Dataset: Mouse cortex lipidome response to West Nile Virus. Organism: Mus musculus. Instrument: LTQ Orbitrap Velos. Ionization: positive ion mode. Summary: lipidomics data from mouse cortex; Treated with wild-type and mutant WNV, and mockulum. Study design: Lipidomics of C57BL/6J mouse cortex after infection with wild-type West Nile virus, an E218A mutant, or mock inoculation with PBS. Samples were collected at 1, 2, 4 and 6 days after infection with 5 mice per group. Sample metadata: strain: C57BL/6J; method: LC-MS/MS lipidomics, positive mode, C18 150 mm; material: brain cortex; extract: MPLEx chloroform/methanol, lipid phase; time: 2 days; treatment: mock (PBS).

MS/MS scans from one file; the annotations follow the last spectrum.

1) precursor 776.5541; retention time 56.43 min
93.0702 1
95.0849 1
105.0694 1
119.0846 1
125.0000 3
184.0727 100 C5H15NO4P+
185.0761 23
186.0773 9
292.2997 2
313.2746 2
387.2877 12 C25H39O3+
390.2771 3
2) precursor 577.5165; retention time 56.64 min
93.0697 13 C7H9+
95.0854 100 C7H11+
97.1010 43 C7H13+
107.0853 14 C8H11+
109.1010 62 C8H13+
111.0802 4
111.1167 13 C8H15+
121.1009 33 C9H13+
123.1166 27 C9H15+
135.1165 29 C10H15+
137.1320 9 C10H17+
149.1321 14 C11H17+
151.1476 5 C11H19+
163.1476 5 C12H19+
165.1637 4 C12H21+
247.2419 4 C18H31+
265.2520 8 C18H33O+
577.5181 10 precursor
3) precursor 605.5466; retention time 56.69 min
93.0697 6 C7H9+
95.0854 53 C7H11+
97.1010 28 C7H13+
107.0853 7 C8H11+
109.1010 40 C8H13+
111.1166 18 C8H15+
121.1009 23 C9H13+
123.1165 19 C9H15+
135.1165 24 C10H15+
137.1320 8 C10H17+
149.1321 11 C11H17+
151.1477 6 C11H19+
153.1271 4 C10H17O+
165.1632 4 C12H21+
247.2411 10 C18H31+
265.2518 22 C18H33O+
267.2676 9 C18H35O+
605.5484 100 precursor
4) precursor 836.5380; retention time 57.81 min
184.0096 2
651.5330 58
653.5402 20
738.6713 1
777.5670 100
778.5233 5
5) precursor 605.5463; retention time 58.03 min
93.0697 11 C7H9+
95.0854 100 C7H11+
97.1010 50 C7H13+
107.0853 11 C8H11+
109.1010 69 C8H13+
111.1166 25 C8H15+
121.1009 33 C9H13+
123.1165 33 C9H15+
135.1165 31 C10H15+
137.1320 13 C10H17+
149.1321 18 C11H17+
151.1478 8 C11H19+
163.1477 7 C12H19+
165.1632 6 C12H21+
247.2412 11 C18H31+
265.2519 22 C18H33O+
267.2675 8 C18H35O+
605.5488 79 precursor

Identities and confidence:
1 (776.5541): Composition C45H79NO7P+; not identified further. Likely class: Glycerophospholipids.
2 (577.5165): Composition C37H69O4+; not identified further. Likely class: Glycerolipids.
3 (605.5466): Ion C39H73O4+, likely [M+H-H2O]+ of C39H74O5; structure open. Likely class: Glycerolipids.
4 (836.5380): PS 40:6, C46H78NO10P, [M+H]+; phosphatidylserine by its class-specific fragments.
5 (605.5463): Ion C39H73O4+, likely [M+H-H2O]+ of C39H74O5; structure open. Likely class: Glycerolipids.
